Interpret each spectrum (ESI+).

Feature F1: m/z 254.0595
mass=92.0494;height=12 (C6H6N+)
mass=99.0553;height=16 (C4H7N2O+)
mass=108.0443;height=40 (C6H6NO+)
mass=111.0914;height=14
mass=147.0790;height=11 (C8H9N3+•)
mass=155.0814;height=100 (C7H11N2O2+)
mass=156.0113;height=84 (C6H6NO2S+)
mass=160.0871;height=12 (C9H10N3+)
mass=188.0819;height=12 (C10H10N3O+)
mass=206.1542;height=14
mass=207.1575;height=12
mass=208.1603;height=37
mass=236.1545;height=44
mass=254.0595;height=41 (C10H12N3O3S+ (precursor))
Result: Ion C10H12N3O3S+, likely [M+H]+ of C10H11N3O3S; structure open. Likely class: Benzene and substituted derivatives. Confidence 1.00. Eluted at 3.0 min.

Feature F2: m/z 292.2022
mass=62.9150;height=2
mass=72.0810;height=45 (C4H10N+)
mass=95.9153;height=2
mass=130.1733;height=2
mass=147.0439;height=41 (C9H7O2+)
mass=204.1019;height=100 (C12H14NO2+)
mass=221.1291;height=14 (C12H17N2O2+)
mass=248.2897;height=2
mass=274.1820;height=3
mass=275.1755;height=27 (C16H23N2O2+)
mass=292.1993;height=37 (C16H26N3O2+ (precursor))
Result: Ion formula C16H26N3O2+; adduct and structure open. Confidence 1.00. Eluted at 3.1 min.

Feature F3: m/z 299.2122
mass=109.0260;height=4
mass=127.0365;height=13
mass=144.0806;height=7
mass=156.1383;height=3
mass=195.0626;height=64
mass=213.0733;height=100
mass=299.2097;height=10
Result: No confident match or formula. Eluted at 3.1 min.

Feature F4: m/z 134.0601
mass=79.0544;height=13 (C6H7+)
mass=91.0542;height=26 (C7H7+)
mass=95.0490;height=4 (C6H7O+)
mass=105.0335;height=2 (C7H5O+)
mass=106.0651;height=39 (C7H8N+)
mass=107.0491;height=2 (C7H7O+)
mass=109.0647;height=5
mass=116.0494;height=12 (C8H6N+)
mass=119.0603;height=1
mass=132.0444;height=2
mass=134.0599;height=100 (C8H8NO+ (precursor))
Result: Ion formula C8H8NO+; adduct and structure open. Likely class: Benzene and substituted derivatives. Confidence 1.00. Eluted at 3.1 min.

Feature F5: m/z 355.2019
mass=108.0807;height=13
mass=137.0598;height=3
mass=144.0808;height=91 (C10H10N+)
mass=194.1175;height=2 (C11H16NO2+)
mass=201.0543;height=2
mass=212.1281;height=30 (C11H18NO3+)
mass=224.1277;height=9 (C12H18NO3+)
mass=251.1536;height=3
mass=355.2017;height=100 (C21H27N2O3+ (precursor))
Result: [M+H]+, C21H26N2O3, COC(=O)C1C(O)CCC2CN3CCc4c([nH]c5ccccc45)C3CC21, Yohimbine [level 2]. Belongs to Alkaloids and derivatives / Yohimbine alkaloids. Eluted at 3.1 min.

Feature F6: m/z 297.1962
mass=86.0964;height=5 (C5H12N+)
mass=108.0807;height=3 (C7H10N+)
mass=110.0713;height=3
mass=130.0649;height=3 (C9H8N+)
mass=144.0808;height=62 (C10H10N+)
mass=154.1225;height=23 (C9H16NO+)
mass=158.0970;height=4 (C11H12N+)
mass=166.1222;height=6 (C10H16NO+)
mass=237.0906;height=6
mass=254.1527;height=3
mass=265.0861;height=21
mass=268.1683;height=4
mass=280.1689;height=6 (C19H22NO+)
mass=297.1956;height=100 (C19H25N2O+ (precursor))
Result: Ion C19H25N2O+, likely [M+H]+ of C19H24N2O; structure open. Confidence 0.92. Eluted at 3.1 min.
Structure candidates for C19H24N2O [M+H]+, most likely first: Antirhine, C=CC(CO)C1CCN2CCc3c([nH]c4ccccc34)C2C1 0.18 | Epiyohimbol, OC1CCC2CN3CCc4c([nH]c5ccccc45)C3CC2C1 0.08 | Corynantheol, C=CC1CN2CCc3c([nH]c4ccccc34)C2CC1CCO 0.08 | none of these 0.66

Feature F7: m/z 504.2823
mass=70.0654;height=14 (C4H8N+)
mass=86.0965;height=100 (C5H12N+)
mass=116.0705;height=70 (C5H10NO2+)
mass=120.0808;height=25 (C8H10N+)
mass=186.0911;height=12 (C12H12NO+)
mass=229.1548;height=23 (C11H21N2O3+)
mass=230.1288;height=35 (C13H16N3O+)
mass=231.1122;height=48 (C13H15N2O2+)
mass=248.1391;height=43 (C13H18N3O2+)
mass=258.1246;height=29
mass=259.1071;height=13 (C14H15N2O3+)
mass=276.1340;height=38 (C14H18N3O3+)
mass=371.2089;height=11 (C22H29NO4+•)
mass=389.2170;height=37 (C20H29N4O4+)
Result: Ion C25H38N5O6+, likely [M+H]+ of C25H37N5O6; structure open. Confidence 0.90. Eluted at 3.1 min.
Structure candidates for C25H37N5O6 [M+H]+, most likely first: CC(C)CC(NC(=O)C(Cc1ccccc1)NC(=O)C(N)CCC(N)=O)C(=O)N1CCCC1C(=O)O (in silico) 0.06 | CCC(C)C(NC(=O)C(Cc1ccccc1)NC(=O)C(N)CCC(N)=O)C(=O)N1CCCC1C(=O)O (in silico) 0.04 | none of these 0.90

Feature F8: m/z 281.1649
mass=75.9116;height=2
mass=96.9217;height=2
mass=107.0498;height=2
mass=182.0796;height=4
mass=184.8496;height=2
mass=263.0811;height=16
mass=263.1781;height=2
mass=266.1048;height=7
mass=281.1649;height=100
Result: Unknown. Eluted at 3.2 min.

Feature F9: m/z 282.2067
mass=68.0498;height=3 (C4H6N+)
mass=81.0700;height=3 (C6H9+)
mass=84.0807;height=4 (C5H10N+)
mass=109.0647;height=4 (C7H9O+)
mass=138.1277;height=10 (C9H16N+)
mass=148.0390;height=4
mass=176.1066;height=4
mass=218.1904;height=19 (C15H24N+)
mass=220.2059;height=16 (C15H26N+)
mass=246.1847;height=7 (C16H24NO+)
mass=250.1437;height=3
mass=264.0647;height=6
mass=264.1958;height=12 (C16H26NO2+)
mass=282.2058;height=100 (C16H28NO3+ (precursor))
Result: Ion formula probably C16H28NO3+. Confidence 0.83. Eluted at 3.2 min.

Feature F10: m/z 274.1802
mass=84.0808;height=1
mass=144.0436;height=1
mass=144.0658;height=1
mass=182.0681;height=1
mass=201.1516;height=1
mass=214.1792;height=1
mass=228.1746;height=18 (C16H22N+)
mass=246.0221;height=1
mass=256.1696;height=27 (C17H22NO+)
mass=274.1799;height=100 (C17H24NO2+ (precursor))
Result: Ion C17H24NO2+, likely [M+H]+ of C17H23NO2; structure open. Confidence 0.78. Eluted at 3.2 min.
Structure candidates for C17H23NO2 [M+H]+, most likely first: CCC1C2CCCCn3ccc(c32)C2C(C)C(=O)OC12 0.12 | none of these 0.88

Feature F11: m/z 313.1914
mass=59.0608;height=4 (C2H7N2+)
mass=144.0807;height=9 (C10H10N+)
mass=151.0388;height=3
mass=152.1069;height=5 (C9H14NO+)
mass=154.1222;height=3 (C9H16NO+)
mass=160.0757;height=12 (C10H10NO+)
mass=223.1228;height=36 (C15H15N2+)
mass=224.1307;height=2
mass=225.1383;height=8 (C15H17N2+)
mass=237.1483;height=4
mass=265.1710;height=3
mass=295.1794;height=14 (C19H23N2O+)
mass=296.1884;height=7 (C19H24N2O+•)
mass=313.1910;height=100 (C19H25N2O2+ (precursor))
Result: Ion formula C19H25N2O2+; adduct and structure open. Confidence 0.97. Eluted at 3.3 min.

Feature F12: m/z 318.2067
mass=60.0447;height=4 (C2H6NO+)
mass=85.0643;height=2
mass=95.0241;height=2
mass=119.0856;height=2
mass=120.0800;height=3 (C8H10N+)
mass=121.0644;height=5 (C8H9O+)
mass=174.1272;height=5 (C12H16N+)
mass=194.0438;height=3
mass=197.1068;height=3
mass=300.1600;height=7
mass=300.1951;height=60 (C19H26NO2+)
mass=300.2295;height=4
mass=318.2058;height=100 (C19H28NO3+ (precursor))
Result: Ion formula C19H28NO3+; adduct and structure open. Confidence 1.00. Eluted at 3.3 min.

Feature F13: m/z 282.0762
mass=208.0760;height=3
mass=236.0706;height=8 (C15H10NO2+)
mass=254.0801;height=4 (C15H12NO3+)
mass=264.0653;height=100 (C16H10NO3+)
mass=264.1955;height=4
mass=282.0758;height=85 (C16H12NO4+ (precursor))
Result: Ion C16H12NO4+, likely [M+H]+ of C16H11NO4; structure open. Confidence 0.95. Eluted at 3.4 min.

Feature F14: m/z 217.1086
mass=172.0868;height=100 (C10H10N3+)
mass=174.1025;height=2
mass=190.0973;height=19 (C10H12N3O+)
mass=200.0818;height=2
mass=217.1084;height=71 (C11H13N4O+ (precursor))
Result: Ion C11H13N4O+, likely [M+H]+ of C11H12N4O; structure open. Confidence 0.95. Eluted at 3.4 min.

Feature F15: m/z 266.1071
mass=69.0702;height=68 (C5H9+)
mass=121.0507;height=73 (C5H5N4+)
mass=149.1075;height=14 (C9H13N2+)
mass=150.0909;height=15 (C9H12NO+)
mass=152.0567;height=27 (C5H6N5O+)
mass=152.0705;height=13
mass=180.0338;height=100 (C6H6N5S+)
mass=183.0207;height=10
mass=189.1133;height=9 (C10H13N4+)
mass=198.0443;height=48 (C6H8N5OS+)
mass=210.0440;height=24 (C7H8N5OS+)
mass=248.0964;height=46 (C11H14N5S+)
mass=248.1641;height=28
mass=266.1072;height=52 (C11H16N5OS+ (precursor))
Result: Ion C11H16N5OS+, likely [M+H]+ of C11H15N5OS; structure open. Likely class: Imidazopyrimidines. Confidence 0.91. Eluted at 3.4 min.
Structure candidates for C11H15N5OS [M+H]+, most likely first: CC(C)=CCNc1nc(S(C)=O)nc2nc[nH]c12 (in silico) 0.21 | none of these 0.79

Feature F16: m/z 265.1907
mass=72.0810;height=1
mass=137.0456;height=1
mass=149.1074;height=12 (C9H13N2+)
mass=177.0539;height=2
mass=205.1699;height=12 (C13H21N2+)
mass=247.1805;height=31 (C15H23N2O+)
mass=265.1910;height=100 (C15H25N2O2+ (precursor))
Result: Ion formula C15H25N2O2+; adduct and structure open. Confidence 0.93. Eluted at 3.5 min.

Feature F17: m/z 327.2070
mass=134.0964;height=2 (C9H12N+)
mass=144.0811;height=6 (C10H10N+)
mass=151.0389;height=4
mass=152.1072;height=4 (C9H14NO+)
mass=160.1119;height=2 (C11H14N+)
mass=168.0806;height=3 (C12H10N+)
mass=170.0963;height=3 (C12H12N+)
mass=178.1216;height=4 (C11H16NO+)
mass=208.1120;height=18 (C15H14N+)
mass=254.2118;height=6
mass=278.1534;height=6 (C19H20NO+)
mass=291.1855;height=10 (C20H23N2+)
mass=309.1955;height=19 (C20H25N2O+)
mass=327.2066;height=100 (C20H27N2O2+ (precursor))
Result: Ion C20H27N2O2+, likely [M+H]+ of C20H26N2O2; structure open. Confidence 0.96. Eluted at 3.5 min.
Structure candidates for C20H26N2O2 [M+H]+, most likely first: CC=C1CN(C)C2Cc3c([nH]c4ccccc34)C(O)CC1C2CO (in silico) 0.13 | CC=C(CO)C1CC2c3[nH]c4ccccc4c3CC(C1CO)N2C (in silico) 0.04 | none of these 0.83

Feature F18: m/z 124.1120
mass=55.0548;height=3 (C4H7+)
mass=58.0656;height=6 (C3H8N+)
mass=67.0546;height=10 (C5H7+)
mass=79.0544;height=28 (C6H7+)
mass=81.0700;height=9 (C6H9+)
mass=82.0652;height=9 (C5H8N+)
mass=83.0731;height=2
mass=83.0856;height=4 (C6H11+)
mass=91.0543;height=2
mass=96.0809;height=3 (C6H10N+)
mass=105.0697;height=2
mass=107.0855;height=17 (C8H11+)
mass=109.0647;height=2
mass=124.1121;height=100 (C8H14N+ (precursor))
Result: Ion formula C8H14N+; adduct and structure open. Confidence 0.95. Eluted at 3.5 min.

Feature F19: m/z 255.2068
mass=193.1697;height=9 (C12H21N2+)
mass=207.1856;height=18 (C13H23N2+)
mass=209.2001;height=2
mass=223.0288;height=3
mass=237.1960;height=93 (C14H25N2O+)
mass=238.0531;height=24
mass=255.2066;height=100 (C14H27N2O2+ (precursor))
Result: Ion formula probably C14H27N2O2+. Confidence 0.78. Eluted at 3.6 min.

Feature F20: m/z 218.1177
mass=56.0499;height=2 (C3H6N+)
mass=69.0702;height=2 (C5H9+)
mass=105.0335;height=4 (C7H5O+)
mass=112.0757;height=2 (C6H10NO+)
mass=122.0600;height=3 (C7H8NO+)
mass=129.0698;height=3 (C10H9+)
mass=140.0706;height=32 (C7H10NO2+)
mass=155.0856;height=2 (C12H11+)
mass=157.0648;height=2 (C11H9O+)
mass=172.1119;height=4 (C12H14N+)
mass=173.0961;height=2 (C12H13O+)
mass=200.1069;height=17 (C13H14NO+)
mass=201.0912;height=4 (C13H13O2+)
mass=218.1176;height=100 (C13H16NO2+ (precursor))
Result: Ion C13H16NO2+, likely [M+H]+ of C13H15NO2; structure open. Confidence 0.99. Eluted at 3.6 min.
Structure candidates for C13H15NO2 [M+H]+, most likely first: 3-benzoylazepan-2-one, O=C1NCCCCC1C(=O)c1ccccc1 0.35 | 3-phenacylpiperidin-2-one, O=C(CC1CCCNC1=O)c1ccccc1 (in silico) 0.04 | none of these 0.61

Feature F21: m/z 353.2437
mass=144.0807;height=100 (C10H10N+)
mass=158.0966;height=2
mass=178.0860;height=5 (C10H12NO2+)
mass=199.1231;height=2
mass=210.1123;height=10 (C11H16NO3+)
mass=222.1123;height=9 (C12H16NO3+)
mass=317.2249;height=3
mass=321.1596;height=3
mass=335.2334;height=12 (C19H31N2O3+)
mass=353.2434;height=44 (C19H33N2O4+ (precursor))
Result: Ion formula probably C19H33N2O4+. This ion alone may not settle the call. Confidence 0.65. Eluted at 3.6 min.

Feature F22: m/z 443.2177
mass=72.0810;height=5
mass=137.0595;height=4
mass=145.0284;height=25 (C9H5O2+)
mass=177.0546;height=100 (C10H9O3+)
mass=248.0655;height=2
mass=250.1437;height=12 (C14H20NO3+)
mass=267.1703;height=34 (C14H23N2O3+)
Result: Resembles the [M+H]+ spectrum of Diferuloyl putrescine (COc1cc(C=CC(=O)NCCCCNC(=O)C=Cc2ccc(O)c(OC)c2)ccc1O, m/z 441.2020); the precursor differs by +H2. So [M+H]+ of C24H30N2O6. Suggests two more hydrogens (a reduced form). The link is tentative. Eluted at 3.6 min.

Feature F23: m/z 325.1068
mass=137.0596;height=18 (C8H9O2+)
mass=201.0544;height=47 (C12H9O3+)
mass=205.0648;height=17 (C15H9O+)
mass=233.0598;height=33 (C16H9O2+)
mass=237.0908;height=19 (C16H13O2+)
mass=250.0623;height=19 (C16H10O3+•)
mass=264.0779;height=12 (C17H12O3+•)
mass=265.0857;height=53 (C17H13O3+)
mass=278.0569;height=13 (C17H10O4+•)
mass=292.0729;height=37 (C18H12O4+•)
mass=293.0808;height=77 (C18H13O4+)
mass=307.0963;height=100 (C19H15O4+)
mass=307.2093;height=41
mass=325.1073;height=69 (C19H17O5+ (precursor))
Result: Ion formula C19H17O5+; adduct and structure open. Confidence 1.00. Eluted at 3.8 min.

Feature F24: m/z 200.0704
mass=55.0183;height=2 (C3H3O+)
mass=117.0572;height=6 (C8H7N+•)
mass=129.0697;height=8 (C10H9+)
mass=130.0650;height=5 (C9H8N+)
mass=142.0650;height=2 (C10H8N+)
mass=144.0443;height=4 (C9H6NO+)
mass=144.0806;height=2 (C10H10N+)
mass=154.0650;height=43 (C11H8N+)
mass=155.0727;height=4 (C11H9N+•)
mass=156.0807;height=15 (C11H10N+)
mass=158.0599;height=5 (C10H8NO+)
mass=172.0755;height=7 (C11H10NO+)
mass=182.0599;height=10 (C12H8NO+)
mass=200.0704;height=100 (C12H10NO2+ (precursor))
Result: Ion C12H10NO2+, likely [M+H]+ of C12H9NO2; structure open. Likely class: Indoles and derivatives. Confidence 0.91. Eluted at 3.8 min.
Structure candidates for C12H9NO2 [M+H]+, most likely first: 4-(1H-indol-5-yl)but-3-ynoic acid, O=C(O)CC#Cc1ccc2[nH]ccc2c1 0.08 | 3-(1H-indol-3-yl)-2H-furan-5-one, O=C1C=C(c2c[nH]c3ccccc23)CO1 0.03 | none of these 0.89

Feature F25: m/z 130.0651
mass=63.0232;height=3 (C5H3+)
mass=84.0443;height=9
mass=84.0809;height=15
mass=87.0041;height=8
mass=88.9525;height=4
mass=89.0386;height=81 (C7H5+)
mass=97.0075;height=17
mass=103.0541;height=7 (C8H7+)
mass=107.9507;height=2
mass=113.9635;height=3
mass=120.0237;height=4
mass=125.9608;height=2
mass=130.0651;height=100 (C9H8N+ (precursor))
Result: Ion formula C9H8N+; adduct and structure open. Confidence 0.95. Eluted at 3.8 min.

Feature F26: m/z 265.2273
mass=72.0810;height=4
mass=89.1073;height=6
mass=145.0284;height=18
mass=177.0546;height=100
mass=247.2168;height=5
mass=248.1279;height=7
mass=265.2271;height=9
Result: Not annotated. Eluted at 3.8 min.

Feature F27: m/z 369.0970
mass=108.0808;height=8
mass=119.0491;height=11 (C8H7O+)
mass=124.0757;height=21
mass=147.0439;height=12 (C9H7O2+)
mass=175.0389;height=26 (C10H7O3+)
mass=176.0471;height=8
mass=205.0495;height=23 (C11H9O4+)
mass=308.0680;height=24 (C18H12O5+•)
mass=311.0551;height=7 (C17H11O6+)
mass=323.0912;height=24 (C19H15O5+)
mass=325.1071;height=27 (C19H17O5+)
mass=326.0784;height=54 (C18H14O6+•)
mass=351.0862;height=100 (C20H15O6+)
mass=369.0973;height=41 (C20H17O7+ (precursor))
Result: Ion formula C20H17O7+; adduct and structure open. Confidence 1.00. Eluted at 3.9 min.

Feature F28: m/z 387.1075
mass=103.0542;height=24 (C8H7+)
mass=131.0491;height=45 (C9H7O+)
mass=137.0600;height=32 (C8H9O2+)
mass=147.0441;height=24 (C9H7O2+)
mass=149.0597;height=26 (C9H9O2+)
mass=150.0670;height=38 (C9H10O2+•)
mass=162.0676;height=26 (C10H10O2+•)
mass=193.0494;height=47 (C10H9O4+)
mass=201.0547;height=34 (C12H9O3+)
mass=207.0284;height=55 (C10H7O5+)
mass=219.0652;height=24 (C12H11O4+)
mass=263.0542;height=31 (C13H11O6+)
mass=351.0874;height=37
mass=387.1054;height=100 (C20H19O8+ (precursor))
Result: C20H19O8+ fits the precursor and fragments; [M+H]+ of C20H18O8. Structure not assigned. Eluted at 3.9 min.

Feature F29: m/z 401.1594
mass=139.0755;height=14 (C8H11O2+)
mass=151.0753;height=78 (C9H11O2+)
mass=153.0546;height=13 (C8H9O3+)
mass=165.0545;height=100 (C9H9O3+)
mass=167.0705;height=21 (C9H11O3+)
mass=177.0910;height=6 (C11H13O2+)
mass=189.0912;height=10 (C12H13O2+)
mass=191.0701;height=55 (C11H11O3+)
mass=217.0858;height=10 (C13H13O3+)
mass=233.0809;height=19 (C13H13O4+)
mass=322.1203;height=6
mass=339.0868;height=10 (C19H15O6+)
mass=371.1500;height=8 (C21H23O6+)
mass=401.1600;height=37 (C22H25O7+ (precursor))
Result: Ion formula C22H25O7+; adduct and structure open. Confidence 1.00. Eluted at 3.9 min.

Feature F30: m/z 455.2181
mass=70.0656;height=4
mass=86.0966;height=5 (C5H12N+)
mass=95.0858;height=2
mass=107.0854;height=3
mass=121.1011;height=2
mass=127.0500;height=7 (C5H7N2O2+)
mass=133.1010;height=3
mass=143.0455;height=4
mass=145.0285;height=25 (C9H5O2+)
mass=157.1026;height=3
mass=177.0546;height=100 (C10H9O3+)
mass=229.1557;height=3
mass=279.1701;height=32 (C15H23N2O3+)
mass=356.0847;height=4
Result: Ion C25H31N2O6+, likely [M+H]+ of C25H30N2O6; structure open. Likely class: Cinnamic acids and derivatives. Confidence 0.96. Eluted at 3.9 min.
Structure candidates for C25H30N2O6 [M+H]+, most likely first: COc1cc(C=CC(=O)NCCCCCNC(=O)C=Cc2ccc(O)c(OC)c2)ccc1O (in silico) 0.21 | none of these 0.79

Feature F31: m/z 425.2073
mass=86.0965;height=3
mass=103.1230;height=4
mass=113.0710;height=2
mass=145.0284;height=20 (C9H5O2+)
mass=147.0440;height=39 (C9H7O2+)
mass=177.0546;height=100 (C10H9O3+)
mass=249.1598;height=27 (C14H21N2O2+)
mass=279.1702;height=21 (C15H23N2O3+)
mass=425.2038;height=3 (C24H29N2O5+ (precursor))
Result: Ion C24H29N2O5+, likely [M+H]+ of C24H28N2O5; structure open. Likely class: Cinnamic acids and derivatives. Confidence 1.00. Eluted at 3.9 min.
Structure candidates for C24H28N2O5 [M+H]+, most likely first: COc1cc(C=CC(=O)NCCCCCNC(=O)C=Cc2ccc(O)cc2)ccc1O (in silico) 0.22 | none of these 0.78

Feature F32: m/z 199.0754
mass=105.0696;height=2
mass=128.0620;height=4 (C10H8+•)
mass=129.0691;height=3 (C10H9+)
mass=133.0284;height=2 (C8H5O2+)
mass=143.0855;height=8 (C11H11+)
mass=153.0696;height=7 (C12H9+)
mass=157.0645;height=3 (C11H9O+)
mass=157.1012;height=4
mass=171.0802;height=25 (C12H11O+)
mass=171.1171;height=4
mass=181.0643;height=10 (C13H9O+)
mass=184.0511;height=2
mass=184.0876;height=2
mass=199.0748;height=100 (C13H11O2+ (precursor))
Result: Ion formula C13H11O2+; adduct and structure open. Confidence 1.00. Eluted at 4.0 min.

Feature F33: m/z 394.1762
mass=70.0655;height=7 (C4H8N+)
mass=105.0334;height=83 (C7H5O+)
mass=109.0651;height=4 (C7H9O+)
mass=115.0868;height=6 (C5H11N2O+)
mass=128.1068;height=11 (C7H14NO+)
mass=130.0650;height=37 (C9H8N+)
mass=158.0601;height=5 (C10H8NO+)
mass=174.0913;height=100 (C11H12NO+)
mass=205.1205;height=4
mass=237.1228;height=26 (C12H17N2O3+)
mass=263.0956;height=5
mass=348.2191;height=4
mass=376.2101;height=7
mass=376.2523;height=6
Result: Ion C22H24N3O4+, likely [M+H]+ of C22H23N3O4; structure open. Confidence 0.96. Eluted at 4.0 min.
Structure candidates for C22H23N3O4 [M+H]+, most likely first: O=C(Cc1c[nH]c2ccccc12)NC(CCCNC(=O)c1ccccc1)C(=O)O (in silico) 0.12 | O=C(Cc1c[nH]c2ccccc12)NCCCC(NC(=O)c1ccccc1)C(=O)O (in silico) 0.07 | none of these 0.81

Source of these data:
Source given for the study: environmental samples
Mass spectrometer: Q Exactive
Preparation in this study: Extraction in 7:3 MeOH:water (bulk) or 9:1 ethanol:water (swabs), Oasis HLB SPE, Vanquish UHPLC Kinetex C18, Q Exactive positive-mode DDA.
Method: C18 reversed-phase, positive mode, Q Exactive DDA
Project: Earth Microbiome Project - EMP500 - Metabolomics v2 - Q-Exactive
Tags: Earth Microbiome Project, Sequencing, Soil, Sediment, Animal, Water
